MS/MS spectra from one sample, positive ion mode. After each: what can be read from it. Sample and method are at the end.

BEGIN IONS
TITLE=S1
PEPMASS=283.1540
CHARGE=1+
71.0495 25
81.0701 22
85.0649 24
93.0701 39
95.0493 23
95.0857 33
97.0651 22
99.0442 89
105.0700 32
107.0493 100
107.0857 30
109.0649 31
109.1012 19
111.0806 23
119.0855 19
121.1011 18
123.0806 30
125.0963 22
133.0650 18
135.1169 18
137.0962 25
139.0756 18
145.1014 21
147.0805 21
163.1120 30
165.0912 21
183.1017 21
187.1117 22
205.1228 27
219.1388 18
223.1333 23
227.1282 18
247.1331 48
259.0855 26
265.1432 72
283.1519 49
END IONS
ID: The ion is C15H23O5+. Retention time: 3.2 min.
Peak formulas, by exact mass: 71.0495 C4H7O+; 81.0701 C6H9+; 85.0649 C5H9O+; 93.0701 C7H9+; 95.0493 C6H7O+; 95.0857 C7H11+; 97.0651 C6H9O+; 99.0442 C5H7O2+; 105.0700 C8H9+; 107.0493 C7H7O+; 107.0857 C8H11+; 109.0649 C7H9O+; 109.1012 C8H13+; 111.0806 C7H11O+; 119.0855 C9H11+; 133.0650 C9H9O+; 135.1169 C10H15+; 137.0962 C9H13O+; 139.0756 C8H11O2+; 145.1014 C11H13+; 147.0805 C10H11O+; 163.1120 C11H15O+; 165.0912 C10H13O2+; 183.1017 C10H15O3+; 187.1117 C13H15O+ (loss of C2H8O4); 205.1228 C13H17O2+ (loss of C2H6O3); 219.1388 C14H19O2+ (loss of CH2O2 + H2O); 223.1333 C13H19O3+ (loss of C2H4O2); 227.1282 C12H19O4+ (loss of C3H4O); 247.1331 C15H19O3+ (loss of 2 H2O); 265.1432 C15H21O4+ (loss of H2O); 283.1519 precursor

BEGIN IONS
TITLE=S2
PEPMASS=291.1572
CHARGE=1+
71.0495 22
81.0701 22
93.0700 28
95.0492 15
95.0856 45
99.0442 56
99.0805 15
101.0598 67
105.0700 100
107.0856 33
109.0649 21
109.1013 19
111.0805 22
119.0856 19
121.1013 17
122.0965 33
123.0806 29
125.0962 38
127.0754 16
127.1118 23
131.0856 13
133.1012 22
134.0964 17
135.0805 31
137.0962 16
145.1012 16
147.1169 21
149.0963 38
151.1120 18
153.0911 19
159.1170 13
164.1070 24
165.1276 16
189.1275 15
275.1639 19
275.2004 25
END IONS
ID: The ion is C15H24NaO4+. This ion alone may not settle the call. Retention time: 3.1 min.
Peak formulas, by exact mass: 71.0495 C4H7O+; 81.0701 C6H9+; 93.0700 C7H9+; 95.0492 C6H7O+; 95.0856 C7H11+; 99.0442 C5H7O2+; 99.0805 C6H11O+; 101.0598 C5H9O2+; 105.0700 C8H9+; 107.0856 C8H11+; 109.0649 C7H9O+; 109.1013 C8H13+; 111.0805 C7H11O+; 119.0856 C9H11+; 127.0754 C7H11O2+; 127.1118 C8H15O+; 131.0856 C10H11+; 135.0805 C9H11O+; 137.0962 C9H13O+; 145.1012 C11H13+; 147.1169 C11H15+; 149.0963 C10H13O+; 151.1120 C10H15O+; 153.0911 C9H13O2+; 159.1170 C12H15+; 165.1276 C11H17O+; 189.1275 C13H17O+

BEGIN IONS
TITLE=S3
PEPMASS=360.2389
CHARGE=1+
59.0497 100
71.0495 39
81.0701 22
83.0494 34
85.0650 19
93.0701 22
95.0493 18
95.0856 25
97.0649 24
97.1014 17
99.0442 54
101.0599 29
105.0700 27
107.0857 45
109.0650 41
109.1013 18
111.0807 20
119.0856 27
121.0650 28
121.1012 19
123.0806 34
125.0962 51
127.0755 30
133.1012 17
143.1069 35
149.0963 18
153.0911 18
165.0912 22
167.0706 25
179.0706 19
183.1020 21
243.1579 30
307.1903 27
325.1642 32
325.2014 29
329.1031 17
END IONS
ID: C18H34NO6+; most likely C18H30O6 as [M+NH4]+. No structure assigned. Retention time: 3.1 min.
Peak formulas, by exact mass: 59.0497 C3H7O+; 71.0495 C4H7O+; 81.0701 C6H9+; 83.0494 C5H7O+; 85.0650 C5H9O+; 93.0701 C7H9+; 95.0493 C6H7O+; 95.0856 C7H11+; 97.0649 C6H9O+; 97.1014 C7H13+; 99.0442 C5H7O2+; 101.0599 C5H9O2+; 105.0700 C8H9+; 107.0857 C8H11+; 109.0650 C7H9O+; 109.1013 C8H13+; 111.0807 C7H11O+; 119.0856 C9H11+; 121.0650 C8H9O+; 127.0755 C7H11O2+; 143.1069 C8H15O2+; 149.0963 C10H13O+; 153.0911 C9H13O2+; 165.0912 C10H13O2+; 167.0706 C9H11O3+; 179.0706 C10H11O3+; 183.1020 C10H15O3+; 243.1579 C13H23O4+; 307.1903 C18H27O4+ (loss of 2 H2O + NH3); 325.2014 C18H29O5+ (loss of H2O + NH3)

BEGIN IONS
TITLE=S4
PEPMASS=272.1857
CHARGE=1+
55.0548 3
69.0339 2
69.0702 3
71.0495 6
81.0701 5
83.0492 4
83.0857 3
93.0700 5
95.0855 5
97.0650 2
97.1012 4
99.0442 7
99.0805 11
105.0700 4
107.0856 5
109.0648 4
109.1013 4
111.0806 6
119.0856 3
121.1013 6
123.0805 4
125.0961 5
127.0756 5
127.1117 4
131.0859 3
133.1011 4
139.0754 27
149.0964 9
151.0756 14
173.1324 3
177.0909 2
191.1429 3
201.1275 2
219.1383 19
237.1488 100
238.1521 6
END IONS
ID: C14H26NO4+; most likely C14H22O4 as [M+NH4]+. No structure assigned. Retention time: 3.1 min.
Chance of each structure for C14H22O4 [M+NH4]+: tetradecane-2,5,8,11-tetrone, CCCC(=O)CCC(=O)CCC(=O)CCC(C)=O, p=0.15; none of these, p=0.85
Peak formulas, by exact mass: 71.0495 C4H7O+; 81.0701 C6H9+; 93.0700 C7H9+; 95.0855 C7H11+; 99.0442 C5H7O2+; 99.0805 C6H11O+; 105.0700 C8H9+; 107.0856 C8H11+; 111.0806 C7H11O+; 127.0756 C7H11O2+; 139.0754 C8H11O2+; 149.0964 C10H13O+; 219.1383 C14H19O2+ (loss of 2 H2O + NH3); 237.1488 C14H21O3+ (loss of H2O + NH3)

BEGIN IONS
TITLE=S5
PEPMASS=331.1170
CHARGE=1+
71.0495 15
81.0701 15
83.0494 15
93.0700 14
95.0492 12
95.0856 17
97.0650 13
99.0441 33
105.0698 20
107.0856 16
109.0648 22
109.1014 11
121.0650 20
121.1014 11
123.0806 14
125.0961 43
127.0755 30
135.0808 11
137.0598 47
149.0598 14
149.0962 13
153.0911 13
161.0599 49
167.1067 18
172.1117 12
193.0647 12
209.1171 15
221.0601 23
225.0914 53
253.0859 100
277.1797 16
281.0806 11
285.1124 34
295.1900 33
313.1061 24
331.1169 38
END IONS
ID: C18H19O6+; most likely C18H18O6 as [M+H]+. No structure assigned. Retention time: 3.2 min.
Chance of each structure for C18H18O6 [M+H]+: Ficusal, COc1cc(C2Oc3c(OC)cc(C=O)cc3C2CO)ccc1O, p=0.37; COc1cc(O)cc(C2Oc3c(OC)cc(C=O)cc3C2CO)c1, p=0.04; 3,4-bis(4-hydroxy-3-methoxyphenyl)oxolan-2-one, COc1cc(C2COC(=O)C2c2ccc(O)c(OC)c2)ccc1O, p=0.03; none of these, p=0.56
Peak formulas, by exact mass: 71.0495 C4H7O+; 81.0701 C6H9+; 83.0494 C5H7O+; 93.0700 C7H9+; 95.0492 C6H7O+; 95.0856 C7H11+; 97.0650 C6H9O+; 99.0441 C5H7O2+; 105.0698 C8H9+; 107.0856 C8H11+; 109.0648 C7H9O+; 109.1014 C8H13+; 121.0650 C8H9O+; 127.0755 C7H11O2+; 135.0808 C9H11O+; 137.0598 C8H9O2+; 149.0598 C9H9O2+; 149.0962 C10H13O+; 153.0911 C9H13O2+; 161.0599 C10H9O2+; 167.1067 C10H15O2+; 193.0647 C14H9O+; 221.0601 C15H9O2+; 225.0914 C15H13O2+; 253.0859 C16H13O3+ (loss of C2H6O3); 281.0806 C17H13O4+ (loss of CH6O2); 285.1124 C17H17O4+ (loss of CH2O2); 313.1061 C18H17O5+ (loss of H2O); 331.1169 precursor

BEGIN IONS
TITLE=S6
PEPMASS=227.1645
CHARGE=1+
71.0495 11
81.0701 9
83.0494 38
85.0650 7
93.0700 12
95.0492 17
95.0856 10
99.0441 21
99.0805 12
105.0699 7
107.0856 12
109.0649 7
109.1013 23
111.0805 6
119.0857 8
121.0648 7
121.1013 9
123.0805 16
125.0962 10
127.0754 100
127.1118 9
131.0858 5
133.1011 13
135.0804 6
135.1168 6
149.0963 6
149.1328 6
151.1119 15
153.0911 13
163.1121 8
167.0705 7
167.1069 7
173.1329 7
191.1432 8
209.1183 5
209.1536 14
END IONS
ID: C13H23O3+; most likely C13H22O3 as [M+H]+. No structure assigned. Retention time: 3.1 min.
Peak formulas, by exact mass: 71.0495 C4H7O+; 81.0701 C6H9+; 83.0494 C5H7O+; 85.0650 C5H9O+; 93.0700 C7H9+; 95.0492 C6H7O+; 95.0856 C7H11+; 99.0441 C5H7O2+; 99.0805 C6H11O+; 105.0699 C8H9+; 107.0856 C8H11+; 109.0649 C7H9O+; 109.1013 C8H13+; 111.0805 C7H11O+; 119.0857 C9H11+; 121.0648 C8H9O+; 127.0754 C7H11O2+; 127.1118 C8H15O+; 131.0858 C10H11+ (loss of C3H12O3); 135.1168 C10H15+ (loss of C3H8O3); 149.0963 C10H13O+ (loss of C3H10O2); 149.1328 C11H17+ (loss of C2H6O3); 151.1119 C10H15O+ (loss of C3H8O2); 153.0911 C9H13O2+ (loss of C4H10O); 163.1121 C11H15O+ (loss of C2H8O2); 167.1069 C10H15O2+ (loss of C3H8O); 173.1329 C13H17+ (loss of 3 H2O); 191.1432 C13H19O+ (loss of 2 H2O); 209.1536 C13H21O2+ (loss of H2O)

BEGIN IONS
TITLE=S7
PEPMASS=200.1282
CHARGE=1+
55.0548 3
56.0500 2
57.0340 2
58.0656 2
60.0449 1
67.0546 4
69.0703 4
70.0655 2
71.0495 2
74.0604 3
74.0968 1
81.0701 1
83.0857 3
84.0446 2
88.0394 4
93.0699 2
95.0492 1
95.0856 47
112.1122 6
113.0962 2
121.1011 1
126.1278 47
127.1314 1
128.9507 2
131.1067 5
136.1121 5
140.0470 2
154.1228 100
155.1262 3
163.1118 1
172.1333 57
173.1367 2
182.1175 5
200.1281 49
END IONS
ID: The ion is C10H18NO3+. Class: Carboxylic acids and derivatives. Retention time: 3.1 min.
Peak formulas, by exact mass: 67.0546 C5H7+; 69.0703 C5H9+; 88.0394 C3H6NO2+; 95.0856 C7H11+; 112.1122 C7H14N+ (loss of C3H4O3); 126.1278 C8H16N+ (loss of C2H2O3); 131.1067 C7H15O2+ (loss of C3H3NO); 136.1121 C9H14N+ (loss of CH2O2 + H2O); 154.1228 C9H16NO+ (loss of CH2O2); 172.1333 C9H18NO2+ (loss of CO); 182.1175 C10H16NO2+ (loss of H2O); 200.1281 precursor

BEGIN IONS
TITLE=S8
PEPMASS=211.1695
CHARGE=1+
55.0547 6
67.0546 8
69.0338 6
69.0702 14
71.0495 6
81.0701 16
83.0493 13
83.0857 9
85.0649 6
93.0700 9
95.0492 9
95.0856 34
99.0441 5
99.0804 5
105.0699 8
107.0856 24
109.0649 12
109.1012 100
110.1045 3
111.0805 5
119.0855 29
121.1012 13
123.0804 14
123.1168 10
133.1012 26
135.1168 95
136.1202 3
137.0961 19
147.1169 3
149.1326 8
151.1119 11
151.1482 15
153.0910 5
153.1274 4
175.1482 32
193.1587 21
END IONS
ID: The ion is C13H23O2+. Retention time: 3.2 min.
Peak formulas, by exact mass: 55.0547 C4H7+; 67.0546 C5H7+; 69.0338 C4H5O+; 69.0702 C5H9+; 71.0495 C4H7O+; 81.0701 C6H9+; 83.0493 C5H7O+; 83.0857 C6H11+; 85.0649 C5H9O+; 93.0700 C7H9+; 95.0492 C6H7O+; 95.0856 C7H11+; 99.0441 C5H7O2+; 99.0804 C6H11O+; 105.0699 C8H9+; 107.0856 C8H11+; 109.0649 C7H9O+; 109.1012 C8H13+; 111.0805 C7H11O+; 123.1168 C9H15+ (loss of C4H8O2); 135.1168 C10H15+ (loss of C3H8O2); 137.0961 C9H13O+ (loss of C4H10O); 149.1326 C11H17+ (loss of C2H6O2); 151.1119 C10H15O+ (loss of C3H8O); 151.1482 C11H19+ (loss of C2H4O2); 153.0910 C9H13O2+ (loss of C4H10); 153.1274 C10H17O+ (loss of C3H6O); 175.1482 C13H19+ (loss of 2 H2O); 193.1587 C13H21O+ (loss of H2O)

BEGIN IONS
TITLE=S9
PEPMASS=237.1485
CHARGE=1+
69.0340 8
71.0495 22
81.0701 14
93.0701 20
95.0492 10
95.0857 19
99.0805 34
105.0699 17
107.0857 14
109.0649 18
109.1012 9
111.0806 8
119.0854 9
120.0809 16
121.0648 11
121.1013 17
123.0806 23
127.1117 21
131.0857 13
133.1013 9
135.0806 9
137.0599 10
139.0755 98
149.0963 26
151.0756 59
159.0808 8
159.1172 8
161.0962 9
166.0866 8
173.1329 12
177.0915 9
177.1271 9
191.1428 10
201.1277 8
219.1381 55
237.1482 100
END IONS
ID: Formula only (level 4): ion C14H21O3+; adduct uncertain. May be an in-source fragment of S4. Retention time: 3.1 min.
Peak formulas, by exact mass: 69.0340 C4H5O+; 71.0495 C4H7O+; 81.0701 C6H9+; 93.0701 C7H9+; 95.0492 C6H7O+; 95.0857 C7H11+; 99.0805 C6H11O+; 105.0699 C8H9+; 107.0857 C8H11+; 109.0649 C7H9O+; 109.1012 C8H13+; 111.0806 C7H11O+; 119.0854 C9H11+; 121.0648 C8H9O+; 127.1117 C8H15O+; 131.0857 C10H11+; 135.0806 C9H11O+; 137.0599 C8H9O2+; 139.0755 C8H11O2+ (loss of C6H10O); 149.0963 C10H13O+ (loss of C4H8O2); 151.0756 C9H11O2+ (loss of C5H10O); 159.0808 C11H11O+ (loss of C3H10O2); 159.1172 C12H15+ (loss of C2H6O3); 161.0962 C11H13O+ (loss of C3H8O2); 173.1329 C13H17+ (loss of CH2O2 + H2O); 177.0915 C11H13O2+ (loss of C3H8O); 177.1271 C12H17O+ (loss of C2H4O2); 191.1428 C13H19O+ (loss of CH2O2); 201.1277 C14H17O+ (loss of 2 H2O); 219.1381 C14H19O2+ (loss of H2O); 237.1482 precursor

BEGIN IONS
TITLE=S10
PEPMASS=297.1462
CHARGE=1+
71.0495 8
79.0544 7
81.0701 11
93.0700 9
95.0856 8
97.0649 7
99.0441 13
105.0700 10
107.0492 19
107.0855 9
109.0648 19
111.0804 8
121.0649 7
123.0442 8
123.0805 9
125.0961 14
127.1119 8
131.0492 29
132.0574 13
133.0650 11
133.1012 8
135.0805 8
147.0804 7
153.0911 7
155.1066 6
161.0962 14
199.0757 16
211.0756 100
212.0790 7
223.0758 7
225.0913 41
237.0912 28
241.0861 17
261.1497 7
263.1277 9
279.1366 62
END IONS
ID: C19H21O3+; most likely C19H20O3 as [M+H]+. No structure assigned. Retention time: 3.1 min.
Chance of each structure for C19H20O3 [M+H]+: Acerogenin L, O=C1CCCCc2ccc(cc2)Oc2cc(ccc2O)CC1, p=0.06; Oc1ccc2cc1Oc1ccc(cc1)CCC(O)CCC=C2 (in silico), p=0.04; none of these, p=0.90
Peak formulas, by exact mass: 71.0495 C4H7O+; 79.0544 C6H7+; 81.0701 C6H9+; 93.0700 C7H9+; 95.0856 C7H11+; 97.0649 C6H9O+; 99.0441 C5H7O2+; 105.0700 C8H9+; 107.0492 C7H7O+; 107.0855 C8H11+; 109.0648 C7H9O+; 111.0804 C7H11O+; 121.0649 C8H9O+; 123.0442 C7H7O2+; 127.1119 C8H15O+; 131.0492 C9H7O+; 132.0574 C9H8O+•; 133.0650 C9H9O+; 135.0805 C9H11O+; 147.0804 C10H11O+; 153.0911 C9H13O2+; 155.1066 C9H15O2+; 161.0962 C11H13O+; 199.0757 C13H11O2+ (loss of C6H10O); 211.0756 C14H11O2+ (loss of C5H10O); 223.0758 C15H11O2+ (loss of C4H10O); 225.0913 C15H13O2+ (loss of C4H8O); 237.0912 C16H13O2+ (loss of C3H8O); 241.0861 C15H13O3+ (loss of C4H8); 279.1366 C19H19O2+ (loss of H2O)

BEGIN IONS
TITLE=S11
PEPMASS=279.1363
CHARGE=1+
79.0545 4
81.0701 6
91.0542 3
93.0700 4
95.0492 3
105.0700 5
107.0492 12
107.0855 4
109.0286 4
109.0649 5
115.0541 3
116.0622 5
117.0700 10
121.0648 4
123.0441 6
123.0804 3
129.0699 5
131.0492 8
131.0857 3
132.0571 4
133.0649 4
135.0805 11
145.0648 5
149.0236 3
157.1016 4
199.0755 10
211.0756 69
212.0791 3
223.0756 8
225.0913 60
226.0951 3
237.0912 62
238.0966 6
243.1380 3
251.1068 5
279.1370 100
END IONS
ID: The ion is C19H19O2+. Possibly formed in the source. Retention time: 3.1 min.
Peak formulas, by exact mass: 79.0545 C6H7+; 81.0701 C6H9+; 91.0542 C7H7+; 93.0700 C7H9+; 95.0492 C6H7O+; 105.0700 C8H9+; 107.0492 C7H7O+; 107.0855 C8H11+; 109.0286 C6H5O2+; 109.0649 C7H9O+; 115.0541 C9H7+; 117.0700 C9H9+; 121.0648 C8H9O+; 123.0441 C7H7O2+; 129.0699 C10H9+; 131.0492 C9H7O+; 131.0857 C10H11+; 133.0649 C9H9O+; 135.0805 C9H11O+; 145.0648 C10H9O+; 157.1016 C12H13+; 199.0755 C13H11O2+ (loss of C6H8); 211.0756 C14H11O2+ (loss of C5H8); 223.0756 C15H11O2+ (loss of C4H8); 225.0913 C15H13O2+ (loss of C4H6); 237.0912 C16H13O2+ (loss of C3H6); 251.1068 C17H15O2+ (loss of C2H4); 279.1370 precursor

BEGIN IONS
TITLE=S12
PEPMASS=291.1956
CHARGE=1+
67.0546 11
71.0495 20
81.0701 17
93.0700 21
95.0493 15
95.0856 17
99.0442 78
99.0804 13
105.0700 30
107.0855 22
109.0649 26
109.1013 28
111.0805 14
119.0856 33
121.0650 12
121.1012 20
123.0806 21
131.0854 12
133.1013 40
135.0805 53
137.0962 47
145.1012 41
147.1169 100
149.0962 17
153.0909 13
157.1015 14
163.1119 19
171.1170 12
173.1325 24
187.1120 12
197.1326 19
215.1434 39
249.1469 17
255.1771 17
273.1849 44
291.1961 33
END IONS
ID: The ion is C18H27O3+. Retention time: 3.1 min.
Peak formulas, by exact mass: 67.0546 C5H7+; 71.0495 C4H7O+; 81.0701 C6H9+; 93.0700 C7H9+; 95.0493 C6H7O+; 95.0856 C7H11+; 99.0442 C5H7O2+; 99.0804 C6H11O+; 105.0700 C8H9+; 107.0855 C8H11+; 109.0649 C7H9O+; 109.1013 C8H13+; 111.0805 C7H11O+; 119.0856 C9H11+; 121.0650 C8H9O+; 131.0854 C10H11+; 135.0805 C9H11O+; 137.0962 C9H13O+; 145.1012 C11H13+; 147.1169 C11H15+; 149.0962 C10H13O+; 153.0909 C9H13O2+; 157.1015 C12H13+; 163.1119 C11H15O+; 171.1170 C13H15+; 173.1325 C13H17+; 187.1120 C13H15O+; 197.1326 C15H17+ (loss of C3H10O3); 215.1434 C15H19O+ (loss of C3H8O2); 273.1849 C18H25O2+ (loss of H2O); 291.1961 precursor

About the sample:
Sample origin: Homo sapiens
Mass spectrometer: Q Exactive
Preparation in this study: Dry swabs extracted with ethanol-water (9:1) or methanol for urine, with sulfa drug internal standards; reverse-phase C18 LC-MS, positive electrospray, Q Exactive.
Clinical group: healthy
Method: C18 positive ESI, Q Exactive
Extract: ethanol-water (9:1)
Material: vagina
Dataset: Amerindians UrbanizationGradient
Accession: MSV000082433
